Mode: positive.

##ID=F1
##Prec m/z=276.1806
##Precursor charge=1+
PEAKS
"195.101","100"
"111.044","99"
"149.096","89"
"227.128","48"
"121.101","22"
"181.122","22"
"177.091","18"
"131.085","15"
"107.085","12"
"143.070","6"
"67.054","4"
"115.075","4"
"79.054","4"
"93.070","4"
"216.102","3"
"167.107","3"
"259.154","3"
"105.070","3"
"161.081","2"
Ion formula C13H26NO5+; adduct and structure open. Likely class: Fatty Acyls. Estimated probability 1.00. RT 7.5 min.
Peaks: 227.128 C12H19O4+; 195.101 C11H15O3+; 181.122 C11H17O2+; 177.091 C11H13O2+; 149.096 C10H13O+; 143.070 C7H11O3+; 131.085 C10H11+; 121.101 C9H13+; 111.044 C6H7O2+; 107.085 C8H11+; 67.054 C5H7+

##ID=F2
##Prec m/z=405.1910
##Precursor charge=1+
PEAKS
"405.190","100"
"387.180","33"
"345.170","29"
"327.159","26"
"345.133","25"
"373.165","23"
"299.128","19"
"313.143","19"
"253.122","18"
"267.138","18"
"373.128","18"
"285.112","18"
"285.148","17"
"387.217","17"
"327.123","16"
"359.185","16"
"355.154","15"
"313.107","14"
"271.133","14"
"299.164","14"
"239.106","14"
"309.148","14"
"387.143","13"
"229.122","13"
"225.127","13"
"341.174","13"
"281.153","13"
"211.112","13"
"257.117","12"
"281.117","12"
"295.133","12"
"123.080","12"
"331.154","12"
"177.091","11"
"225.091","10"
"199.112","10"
Ion C22H29O7+, likely [M+H]+ of C22H28O7; structure open. Estimated probability 0.89. RT 7.5 min.
Peaks: 405.190 C22H29O7+ precursor; 387.180 C22H27O6+; 373.165 C21H25O6+; 359.185 C21H27O5+; 355.154 C21H23O5+; 345.170 C20H25O5+; 345.133 C19H21O6+; 341.174 C21H25O4+; 331.154 C19H23O5+; 327.159 C20H23O4+; 327.123 C19H19O5+; 313.143 C19H21O4+; 309.148 C20H21O3+; 299.164 C19H23O3+; 299.128 C18H19O4+; 295.133 C19H19O3+; 285.148 C18H21O3+; 285.112 C17H17O4+; 281.153 C19H21O2+; 271.133 C17H19O3+; 267.138 C18H19O2+; 257.117 C16H17O3+; 253.122 C17H17O2+; 239.106 C16H15O2+; 229.122 C15H17O2+; 225.127 C16H17O+; 225.091 C15H13O2+; 211.112 C15H15O+; 199.112 C14H15O+; 177.091 C11H13O2+; 123.080 C8H11O+

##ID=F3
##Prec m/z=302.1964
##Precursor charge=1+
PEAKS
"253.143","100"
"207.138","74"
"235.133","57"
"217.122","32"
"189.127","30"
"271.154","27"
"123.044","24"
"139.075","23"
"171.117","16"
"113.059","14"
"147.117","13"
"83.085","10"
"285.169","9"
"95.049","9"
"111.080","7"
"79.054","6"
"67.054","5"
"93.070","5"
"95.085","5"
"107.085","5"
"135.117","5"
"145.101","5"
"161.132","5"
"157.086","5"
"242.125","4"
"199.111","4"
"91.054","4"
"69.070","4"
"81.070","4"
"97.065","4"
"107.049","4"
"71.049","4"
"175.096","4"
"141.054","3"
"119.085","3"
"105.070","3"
Ion formula C15H28NO5+; adduct and structure open. Estimated probability 1.00. RT 7.6 min.
Peaks: 285.169 C15H25O5+; 271.154 C14H23O5+; 253.143 C14H21O4+; 235.133 C14H19O3+; 217.122 C14H17O2+; 207.138 C13H19O2+; 199.111 C14H15O+; 189.127 C13H17O+; 171.117 C13H15+; 161.132 C12H17+; 157.086 C8H13O3+; 147.117 C11H15+; 145.101 C11H13+; 139.075 C8H11O2+; 135.117 C10H15+; 123.044 C7H7O2+; 113.059 C6H9O2+; 111.080 C7H11O+; 107.085 C8H11+; 95.085 C7H11+; 95.049 C6H7O+; 93.070 C7H9+; 83.085 C6H11+; 79.054 C6H7+; 67.054 C5H7+

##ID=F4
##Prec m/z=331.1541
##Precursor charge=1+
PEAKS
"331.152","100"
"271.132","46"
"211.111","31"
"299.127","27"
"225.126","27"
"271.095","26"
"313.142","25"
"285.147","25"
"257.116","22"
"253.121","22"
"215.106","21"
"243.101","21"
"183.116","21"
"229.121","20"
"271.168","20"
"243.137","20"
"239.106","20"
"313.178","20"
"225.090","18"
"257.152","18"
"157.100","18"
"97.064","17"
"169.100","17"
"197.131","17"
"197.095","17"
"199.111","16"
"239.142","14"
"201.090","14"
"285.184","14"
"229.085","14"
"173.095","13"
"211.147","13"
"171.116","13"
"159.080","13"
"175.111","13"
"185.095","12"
Ion formula C19H23O5+; adduct and structure open. Estimated probability 1.00. RT 7.6 min.
Peaks: 331.152 C19H23O5+ precursor; 313.142 C19H21O4+; 299.127 C18H19O4+; 285.147 C18H21O3+; 271.132 C17H19O3+; 271.095 C16H15O4+; 257.152 C17H21O2+; 257.116 C16H17O3+; 253.121 C17H17O2+; 243.137 C16H19O2+; 243.101 C15H15O3+; 239.142 C17H19O+; 239.106 C16H15O2+; 229.121 C15H17O2+; 229.085 C14H13O3+; 225.126 C16H17O+; 225.090 C15H13O2+; 215.106 C14H15O2+; 211.147 C16H19+; 211.111 C15H15O+; 201.090 C13H13O2+; 199.111 C14H15O+; 197.131 C15H17+; 197.095 C14H13O+; 185.095 C13H13O+; 183.116 C14H15+; 175.111 C12H15O+; 173.095 C12H13O+; 171.116 C13H15+; 169.100 C13H13+; 159.080 C11H11O+; 157.100 C12H13+; 97.064 C6H9O+

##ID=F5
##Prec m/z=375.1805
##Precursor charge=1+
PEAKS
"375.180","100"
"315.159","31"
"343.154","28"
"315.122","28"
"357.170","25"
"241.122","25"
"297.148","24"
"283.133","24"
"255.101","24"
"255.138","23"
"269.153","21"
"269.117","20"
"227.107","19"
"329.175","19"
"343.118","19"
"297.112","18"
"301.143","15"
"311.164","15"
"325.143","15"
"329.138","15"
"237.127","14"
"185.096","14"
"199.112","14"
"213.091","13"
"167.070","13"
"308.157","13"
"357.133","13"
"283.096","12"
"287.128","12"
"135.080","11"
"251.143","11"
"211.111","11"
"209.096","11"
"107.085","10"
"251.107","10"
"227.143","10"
Ion formula C21H27O6+; adduct and structure open. Estimated probability 1.00. RT 7.6 min.
Peaks: 375.180 C21H27O6+ precursor; 357.170 C21H25O5+; 343.154 C20H23O5+; 329.175 C20H25O4+; 329.138 C19H21O5+; 325.143 C20H21O4+; 315.159 C19H23O4+; 315.122 C18H19O5+; 311.164 C20H23O3+; 301.143 C18H21O4+; 297.148 C19H21O3+; 297.112 C18H17O4+; 287.128 C17H19O4+; 283.133 C18H19O3+; 269.153 C18H21O2+; 269.117 C17H17O3+; 255.138 C17H19O2+; 255.101 C16H15O3+; 251.143 C18H19O+; 241.122 C16H17O2+; 237.127 C17H17O+; 227.143 C16H19O+; 227.107 C15H15O2+; 213.091 C14H13O2+; 211.111 C15H15O+; 209.096 C15H13O+; 199.112 C14H15O+; 185.096 C13H13O+; 167.070 C9H11O3+; 135.080 C9H11O+; 107.085 C8H11+

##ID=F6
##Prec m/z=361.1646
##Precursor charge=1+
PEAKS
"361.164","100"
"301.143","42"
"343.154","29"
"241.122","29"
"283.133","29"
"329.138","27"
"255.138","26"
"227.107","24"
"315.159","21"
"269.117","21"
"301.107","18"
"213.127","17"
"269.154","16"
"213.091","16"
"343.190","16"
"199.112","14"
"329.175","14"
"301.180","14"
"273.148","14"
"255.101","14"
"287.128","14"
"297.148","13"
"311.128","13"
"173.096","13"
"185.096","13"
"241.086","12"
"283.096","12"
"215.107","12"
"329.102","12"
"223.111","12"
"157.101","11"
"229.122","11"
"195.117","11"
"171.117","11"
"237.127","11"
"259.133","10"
Ion formula C20H25O6+; adduct and structure open. Estimated probability 1.00. RT 7.6 min.
Peaks: 361.164 C20H25O6+ precursor; 343.154 C20H23O5+; 329.138 C19H21O5+; 315.159 C19H23O4+; 311.128 C19H19O4+; 301.143 C18H21O4+; 301.107 C17H17O5+; 297.148 C19H21O3+; 287.128 C17H19O4+; 283.133 C18H19O3+; 283.096 C17H15O4+; 273.148 C17H21O3+; 269.154 C18H21O2+; 269.117 C17H17O3+; 259.133 C16H19O3+; 255.138 C17H19O2+; 255.101 C16H15O3+; 241.122 C16H17O2+; 241.086 C15H13O3+; 237.127 C17H17O+; 229.122 C15H17O2+; 227.107 C15H15O2+; 223.111 C16H15O+; 215.107 C14H15O2+; 213.127 C15H17O+; 213.091 C14H13O2+; 199.112 C14H15O+; 195.117 C15H15+; 185.096 C13H13O+; 173.096 C12H13O+; 171.117 C13H15+; 157.101 C12H13+

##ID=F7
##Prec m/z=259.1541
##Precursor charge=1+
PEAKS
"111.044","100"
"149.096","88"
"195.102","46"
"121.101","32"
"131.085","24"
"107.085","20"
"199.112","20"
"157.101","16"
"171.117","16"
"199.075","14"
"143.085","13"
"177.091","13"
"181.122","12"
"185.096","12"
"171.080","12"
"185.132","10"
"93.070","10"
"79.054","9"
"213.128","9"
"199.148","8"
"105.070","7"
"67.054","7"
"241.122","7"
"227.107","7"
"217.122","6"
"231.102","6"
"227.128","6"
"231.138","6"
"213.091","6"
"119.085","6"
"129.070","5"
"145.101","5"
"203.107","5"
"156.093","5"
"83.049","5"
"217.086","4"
Ion C13H23O5+, likely [M+H]+ of C13H22O5; structure open. Likely class: Fatty Acyls. Estimated probability 0.98. RT 7.5 min.
Peaks: 227.128 C12H19O4+; 195.102 C11H15O3+; 181.122 C11H17O2+; 177.091 C11H13O2+; 171.080 C12H11O+; 157.101 C12H13+; 149.096 C10H13O+; 145.101 C11H13+; 143.085 C11H11+; 131.085 C10H11+; 129.070 C10H9+; 121.101 C9H13+; 119.085 C9H11+; 111.044 C6H7O2+; 107.085 C8H11+; 105.070 C8H9+; 93.070 C7H9+; 83.049 C5H7O+; 79.054 C6H7+; 67.054 C5H7+
Possible structures for C13H22O5 [M+H]+ (probability): 0.13 dimethyl 6-oxoundecanedioate, COC(=O)CCCCC(=O)CCCCC(=O)OC; 0.87 none of these

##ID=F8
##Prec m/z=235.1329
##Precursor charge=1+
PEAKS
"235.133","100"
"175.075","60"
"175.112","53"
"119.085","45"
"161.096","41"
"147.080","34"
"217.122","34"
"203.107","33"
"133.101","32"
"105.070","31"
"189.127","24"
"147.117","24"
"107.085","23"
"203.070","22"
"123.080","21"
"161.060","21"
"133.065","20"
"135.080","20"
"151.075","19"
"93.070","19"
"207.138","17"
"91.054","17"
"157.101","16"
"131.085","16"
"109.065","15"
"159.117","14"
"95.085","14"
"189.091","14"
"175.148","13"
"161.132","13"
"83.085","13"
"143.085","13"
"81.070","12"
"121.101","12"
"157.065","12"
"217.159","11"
Ion formula C14H19O3+; adduct and structure open. Estimated probability 1.00. RT 7.5 min.
Peaks: 235.133 C14H19O3+ precursor; 217.122 C14H17O2+; 207.138 C13H19O2+; 203.107 C13H15O2+; 189.127 C13H17O+; 189.091 C12H13O2+; 175.112 C12H15O+; 175.075 C11H11O2+; 161.132 C12H17+; 161.096 C11H13O+; 161.060 C10H9O2+; 159.117 C12H15+; 157.101 C12H13+; 157.065 C11H9O+; 151.075 C9H11O2+; 147.117 C11H15+; 147.080 C10H11O+; 143.085 C11H11+; 135.080 C9H11O+; 133.101 C10H13+; 133.065 C9H9O+; 131.085 C10H11+; 123.080 C8H11O+; 121.101 C9H13+; 119.085 C9H11+; 109.065 C7H9O+; 107.085 C8H11+; 105.070 C8H9+; 95.085 C7H11+; 93.070 C7H9+; 91.054 C7H7+; 83.085 C6H11+; 81.070 C6H9+

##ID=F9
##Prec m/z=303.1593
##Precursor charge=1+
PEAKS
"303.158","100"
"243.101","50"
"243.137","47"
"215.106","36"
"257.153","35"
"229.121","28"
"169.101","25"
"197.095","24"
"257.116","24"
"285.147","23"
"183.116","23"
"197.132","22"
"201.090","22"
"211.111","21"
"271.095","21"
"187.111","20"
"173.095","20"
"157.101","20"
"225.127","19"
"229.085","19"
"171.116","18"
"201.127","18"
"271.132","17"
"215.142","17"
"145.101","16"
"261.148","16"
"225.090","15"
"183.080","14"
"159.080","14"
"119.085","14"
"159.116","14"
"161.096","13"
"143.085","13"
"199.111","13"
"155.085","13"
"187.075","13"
Ion formula C18H23O4+; adduct and structure open. Estimated probability 0.99. RT 7.5 min.
Peaks: 303.158 C18H23O4+ precursor; 285.147 C18H21O3+; 271.132 C17H19O3+; 261.148 C16H21O3+; 257.153 C17H21O2+; 257.116 C16H17O3+; 243.137 C16H19O2+; 243.101 C15H15O3+; 229.121 C15H17O2+; 229.085 C14H13O3+; 225.127 C16H17O+; 225.090 C15H13O2+; 215.142 C15H19O+; 215.106 C14H15O2+; 211.111 C15H15O+; 201.127 C14H17O+; 201.090 C13H13O2+; 199.111 C14H15O+; 197.132 C15H17+; 197.095 C14H13O+; 187.111 C13H15O+; 187.075 C12H11O2+; 183.116 C14H15+; 183.080 C13H11O+; 173.095 C12H13O+; 171.116 C13H15+; 169.101 C13H13+; 161.096 C11H13O+; 159.116 C12H15+; 159.080 C11H11O+; 157.101 C12H13+; 155.085 C12H11+; 145.101 C11H13+; 143.085 C11H11+; 119.085 C9H11+

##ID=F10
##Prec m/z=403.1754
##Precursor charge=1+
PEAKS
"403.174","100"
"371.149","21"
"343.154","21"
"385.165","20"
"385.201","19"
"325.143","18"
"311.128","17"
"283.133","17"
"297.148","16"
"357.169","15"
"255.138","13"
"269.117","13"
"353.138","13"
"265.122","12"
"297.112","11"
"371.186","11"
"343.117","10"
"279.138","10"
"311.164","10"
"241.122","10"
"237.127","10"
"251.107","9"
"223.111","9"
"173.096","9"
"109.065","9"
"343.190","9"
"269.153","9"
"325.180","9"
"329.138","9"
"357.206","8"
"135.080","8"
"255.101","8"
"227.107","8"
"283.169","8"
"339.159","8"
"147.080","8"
Ion formula C22H27O7+; adduct and structure open. Estimated probability 1.00. RT 7.6 min.
Peaks: 403.174 C22H27O7+ precursor; 385.165 C22H25O6+; 371.149 C21H23O6+; 357.169 C21H25O5+; 353.138 C21H21O5+; 343.154 C20H23O5+; 343.117 C19H19O6+; 339.159 C21H23O4+; 329.138 C19H21O5+; 325.180 C21H25O3+; 325.143 C20H21O4+; 311.164 C20H23O3+; 311.128 C19H19O4+; 297.148 C19H21O3+; 297.112 C18H17O4+; 283.169 C19H23O2+; 283.133 C18H19O3+; 279.138 C19H19O2+; 269.153 C18H21O2+; 269.117 C17H17O3+; 265.122 C18H17O2+; 255.138 C17H19O2+; 255.101 C16H15O3+; 251.107 C17H15O2+; 241.122 C16H17O2+; 237.127 C17H17O+; 227.107 C15H15O2+; 223.111 C16H15O+; 173.096 C12H13O+; 147.080 C10H11O+; 135.080 C9H11O+; 109.065 C7H9O+

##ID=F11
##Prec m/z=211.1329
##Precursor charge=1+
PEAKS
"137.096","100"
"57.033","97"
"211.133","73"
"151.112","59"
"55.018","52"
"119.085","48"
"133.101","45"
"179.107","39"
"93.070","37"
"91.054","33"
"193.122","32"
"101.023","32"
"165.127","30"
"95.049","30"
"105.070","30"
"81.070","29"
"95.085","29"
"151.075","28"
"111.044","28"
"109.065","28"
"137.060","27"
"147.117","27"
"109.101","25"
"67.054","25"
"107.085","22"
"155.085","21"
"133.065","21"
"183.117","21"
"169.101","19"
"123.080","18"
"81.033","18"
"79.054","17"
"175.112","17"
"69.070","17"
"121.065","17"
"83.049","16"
Ion formula C12H19O3+; adduct and structure open. Estimated probability 1.00. RT 7.5 min.
Peaks: 211.133 C12H19O3+ precursor; 193.122 C12H17O2+; 179.107 C11H15O2+; 175.112 C12H15O+; 165.127 C11H17O+; 151.112 C10H15O+; 151.075 C9H11O2+; 147.117 C11H15+; 137.096 C9H13O+; 137.060 C8H9O2+; 133.101 C10H13+; 133.065 C9H9O+; 123.080 C8H11O+; 121.065 C8H9O+; 119.085 C9H11+; 111.044 C6H7O2+; 109.101 C8H13+; 109.065 C7H9O+; 107.085 C8H11+; 105.070 C8H9+; 101.023 C4H5O3+; 95.085 C7H11+; 95.049 C6H7O+; 93.070 C7H9+; 91.054 C7H7+; 83.049 C5H7O+; 81.070 C6H9+; 81.033 C5H5O+; 79.054 C6H7+; 69.070 C5H9+; 67.054 C5H7+; 57.033 C3H5O+; 55.018 C3H3O+

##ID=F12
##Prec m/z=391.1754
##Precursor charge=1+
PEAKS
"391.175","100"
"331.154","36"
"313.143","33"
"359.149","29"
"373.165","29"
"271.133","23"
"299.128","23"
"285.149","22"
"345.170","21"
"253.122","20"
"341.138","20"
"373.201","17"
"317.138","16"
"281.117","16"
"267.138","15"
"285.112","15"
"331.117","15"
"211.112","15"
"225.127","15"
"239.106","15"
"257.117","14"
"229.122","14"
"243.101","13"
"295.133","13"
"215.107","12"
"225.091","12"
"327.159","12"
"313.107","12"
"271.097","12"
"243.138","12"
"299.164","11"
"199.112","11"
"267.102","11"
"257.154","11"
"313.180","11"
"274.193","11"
Ion C21H27O7+, likely [M+H]+ of C21H26O7; structure open. Estimated probability 0.88. RT 7.5 min.
Peaks: 391.175 C21H27O7+ precursor; 373.165 C21H25O6+; 359.149 C20H23O6+; 345.170 C20H25O5+; 341.138 C20H21O5+; 331.154 C19H23O5+; 331.117 C18H19O6+; 327.159 C20H23O4+; 317.138 C18H21O5+; 313.180 C20H25O3+; 313.143 C19H21O4+; 313.107 C18H17O5+; 299.164 C19H23O3+; 299.128 C18H19O4+; 295.133 C19H19O3+; 285.149 C18H21O3+; 285.112 C17H17O4+; 281.117 C18H17O3+; 274.193 C18H26O2+•; 271.133 C17H19O3+; 271.097 C16H15O4+; 267.138 C18H19O2+; 257.154 C17H21O2+; 257.117 C16H17O3+; 253.122 C17H17O2+; 243.138 C16H19O2+; 243.101 C15H15O3+; 239.106 C16H15O2+; 229.122 C15H17O2+; 225.127 C16H17O+; 225.091 C15H13O2+; 215.107 C14H15O2+; 211.112 C15H15O+; 199.112 C14H15O+

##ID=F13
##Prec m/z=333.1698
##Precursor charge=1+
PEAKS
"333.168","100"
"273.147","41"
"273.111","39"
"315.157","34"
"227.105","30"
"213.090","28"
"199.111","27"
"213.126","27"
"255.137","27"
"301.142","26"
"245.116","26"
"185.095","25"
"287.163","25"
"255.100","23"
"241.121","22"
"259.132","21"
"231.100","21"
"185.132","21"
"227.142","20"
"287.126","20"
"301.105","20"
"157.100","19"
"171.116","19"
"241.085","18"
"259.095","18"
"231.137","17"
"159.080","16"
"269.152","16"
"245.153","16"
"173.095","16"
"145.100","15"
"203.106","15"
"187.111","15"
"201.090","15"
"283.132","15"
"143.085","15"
Ion formula C19H25O5+; adduct and structure open. Estimated probability 1.00. RT 7.6 min.
Peaks: 333.168 C19H25O5+ precursor; 301.142 C18H21O4+; 287.163 C18H23O3+; 287.126 C17H19O4+; 283.132 C18H19O3+; 273.147 C17H21O3+; 273.111 C16H17O4+; 269.152 C18H21O2+; 259.132 C16H19O3+; 259.095 C15H15O4+; 255.137 C17H19O2+; 255.100 C16H15O3+; 245.153 C16H21O2+; 245.116 C15H17O3+; 241.121 C16H17O2+; 231.137 C15H19O2+; 231.100 C14H15O3+; 227.142 C16H19O+; 227.105 C15H15O2+; 213.126 C15H17O+; 213.090 C14H13O2+; 203.106 C13H15O2+; 201.090 C13H13O2+; 199.111 C14H15O+; 187.111 C13H15O+; 185.132 C14H17+; 185.095 C13H13O+; 173.095 C12H13O+; 171.116 C13H15+; 159.080 C11H11O+; 157.100 C12H13+; 145.100 C11H13+; 143.085 C11H11+

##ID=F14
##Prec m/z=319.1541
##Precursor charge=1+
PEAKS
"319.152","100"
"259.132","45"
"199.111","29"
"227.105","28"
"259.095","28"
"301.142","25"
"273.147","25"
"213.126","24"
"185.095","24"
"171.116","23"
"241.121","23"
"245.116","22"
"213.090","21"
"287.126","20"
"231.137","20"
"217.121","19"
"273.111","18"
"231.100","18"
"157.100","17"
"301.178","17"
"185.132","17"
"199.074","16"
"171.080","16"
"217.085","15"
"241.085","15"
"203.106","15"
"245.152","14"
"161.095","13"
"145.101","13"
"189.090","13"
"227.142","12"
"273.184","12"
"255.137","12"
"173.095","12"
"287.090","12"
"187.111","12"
Ion formula C18H23O5+; adduct and structure open. Estimated probability 1.00. RT 7.6 min.
Peaks: 319.152 C18H23O5+ precursor; 273.147 C17H21O3+; 273.111 C16H17O4+; 259.132 C16H19O3+; 259.095 C15H15O4+; 255.137 C17H19O2+; 245.152 C16H21O2+; 245.116 C15H17O3+; 241.121 C16H17O2+; 241.085 C15H13O3+; 231.137 C15H19O2+; 231.100 C14H15O3+; 227.142 C16H19O+; 227.105 C15H15O2+; 217.121 C14H17O2+; 217.085 C13H13O3+; 213.126 C15H17O+; 213.090 C14H13O2+; 203.106 C13H15O2+; 199.111 C14H15O+; 199.074 C13H11O2+; 189.090 C12H13O2+; 187.111 C13H15O+; 185.132 C14H17+; 185.095 C13H13O+; 173.095 C12H13O+; 171.116 C13H15+; 171.080 C12H11O+; 161.095 C11H13O+; 157.100 C12H13+; 145.101 C11H13+

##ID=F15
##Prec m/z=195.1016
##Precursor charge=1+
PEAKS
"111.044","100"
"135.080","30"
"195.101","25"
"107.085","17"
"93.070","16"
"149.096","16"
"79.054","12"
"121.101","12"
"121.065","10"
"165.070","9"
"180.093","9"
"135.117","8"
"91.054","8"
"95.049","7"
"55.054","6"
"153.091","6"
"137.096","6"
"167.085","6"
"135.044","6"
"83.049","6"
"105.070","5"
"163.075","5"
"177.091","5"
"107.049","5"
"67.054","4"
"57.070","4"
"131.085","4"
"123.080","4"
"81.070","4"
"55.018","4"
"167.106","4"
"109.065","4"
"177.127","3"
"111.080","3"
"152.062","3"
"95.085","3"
Ion formula C11H15O3+; adduct and structure open. Estimated probability 0.99. RT 7.5 min.
Peaks: 195.101 C11H15O3+ precursor; 177.091 C11H13O2+; 163.075 C10H11O2+; 153.091 C9H13O2+; 149.096 C10H13O+; 137.096 C9H13O+; 135.080 C9H11O+; 135.044 C8H7O2+; 121.101 C9H13+; 121.065 C8H9O+; 111.044 C6H7O2+; 107.085 C8H11+; 107.049 C7H7O+; 105.070 C8H9+; 95.049 C6H7O+; 93.070 C7H9+; 91.054 C7H7+; 83.049 C5H7O+; 79.054 C6H7+; 67.054 C5H7+; 57.070 C4H9+; 55.054 C4H7+

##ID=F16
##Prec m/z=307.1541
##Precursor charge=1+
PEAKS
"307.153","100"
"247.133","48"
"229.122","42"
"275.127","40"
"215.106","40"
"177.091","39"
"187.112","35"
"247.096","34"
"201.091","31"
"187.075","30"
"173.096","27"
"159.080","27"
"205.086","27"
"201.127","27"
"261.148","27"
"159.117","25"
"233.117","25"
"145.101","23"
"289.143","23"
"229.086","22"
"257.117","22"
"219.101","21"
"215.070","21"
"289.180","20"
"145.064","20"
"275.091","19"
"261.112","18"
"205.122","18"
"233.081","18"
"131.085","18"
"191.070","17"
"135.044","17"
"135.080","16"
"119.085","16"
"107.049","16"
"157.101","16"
Ion formula C17H23O5+; adduct and structure open. Estimated probability 1.00. RT 7.6 min.
Peaks: 307.153 C17H23O5+ precursor; 289.143 C17H21O4+; 275.127 C16H19O4+; 261.148 C16H21O3+; 261.112 C15H17O4+; 257.117 C16H17O3+; 247.133 C15H19O3+; 247.096 C14H15O4+; 233.117 C14H17O3+; 233.081 C13H13O4+; 229.122 C15H17O2+; 229.086 C14H13O3+; 219.101 C13H15O3+; 215.106 C14H15O2+; 205.122 C13H17O2+; 205.086 C12H13O3+; 201.127 C14H17O+; 201.091 C13H13O2+; 191.070 C11H11O3+; 187.112 C13H15O+; 187.075 C12H11O2+; 177.091 C11H13O2+; 173.096 C12H13O+; 159.117 C12H15+; 159.080 C11H11O+; 157.101 C12H13+; 145.101 C11H13+; 145.064 C10H9O+; 135.080 C9H11O+; 135.044 C8H7O2+; 131.085 C10H11+; 119.085 C9H11+; 107.049 C7H7O+

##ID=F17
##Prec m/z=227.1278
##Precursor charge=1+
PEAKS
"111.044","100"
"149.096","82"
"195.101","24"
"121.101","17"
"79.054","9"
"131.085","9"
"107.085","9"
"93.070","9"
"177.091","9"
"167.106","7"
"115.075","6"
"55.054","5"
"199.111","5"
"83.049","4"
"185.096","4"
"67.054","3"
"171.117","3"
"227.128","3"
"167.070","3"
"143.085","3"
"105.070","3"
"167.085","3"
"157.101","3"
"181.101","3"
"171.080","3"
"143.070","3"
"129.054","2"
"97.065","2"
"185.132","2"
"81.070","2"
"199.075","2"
Ion C12H19O4+, likely [M+H]+ of C12H18O4; structure open. Estimated probability 0.90. RT 7.5 min.
Peaks: 227.128 C12H19O4+ precursor; 195.101 C11H15O3+; 177.091 C11H13O2+; 167.106 C10H15O2+; 149.096 C10H13O+; 131.085 C10H11+; 121.101 C9H13+; 115.075 C6H11O2+; 111.044 C6H7O2+; 107.085 C8H11+; 93.070 C7H9+; 83.049 C5H7O+; 79.054 C6H7+; 55.054 C4H7+

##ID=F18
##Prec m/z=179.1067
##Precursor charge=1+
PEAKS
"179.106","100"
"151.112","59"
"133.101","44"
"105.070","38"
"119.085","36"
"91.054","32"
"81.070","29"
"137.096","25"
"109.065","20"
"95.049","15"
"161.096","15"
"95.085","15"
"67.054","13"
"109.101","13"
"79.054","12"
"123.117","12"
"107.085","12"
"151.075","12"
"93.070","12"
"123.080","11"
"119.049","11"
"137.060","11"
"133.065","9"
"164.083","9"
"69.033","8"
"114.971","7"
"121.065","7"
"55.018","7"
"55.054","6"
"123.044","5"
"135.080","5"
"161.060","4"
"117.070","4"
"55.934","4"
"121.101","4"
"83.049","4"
Ion formula C11H15O2+; adduct and structure open. Estimated probability 1.00. RT 7.5 min.
Peaks: 179.106 C11H15O2+ precursor; 164.083 C10H12O2+•; 161.096 C11H13O+; 151.112 C10H15O+; 151.075 C9H11O2+; 137.096 C9H13O+; 137.060 C8H9O2+; 135.080 C9H11O+; 133.101 C10H13+; 133.065 C9H9O+; 123.117 C9H15+; 123.080 C8H11O+; 123.044 C7H7O2+; 121.101 C9H13+; 121.065 C8H9O+; 119.085 C9H11+; 119.049 C8H7O+; 117.070 C9H9+; 109.101 C8H13+; 109.065 C7H9O+; 107.085 C8H11+; 105.070 C8H9+; 95.085 C7H11+; 95.049 C6H7O+; 93.070 C7H9+; 91.054 C7H7+; 83.049 C5H7O+; 81.070 C6H9+; 79.054 C6H7+; 69.033 C4H5O+; 67.054 C5H7+; 55.054 C4H7+; 55.018 C3H3O+

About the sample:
Instrument: Orbitrap Fusion Lumos
Material: marine dissolved organic matter
Method: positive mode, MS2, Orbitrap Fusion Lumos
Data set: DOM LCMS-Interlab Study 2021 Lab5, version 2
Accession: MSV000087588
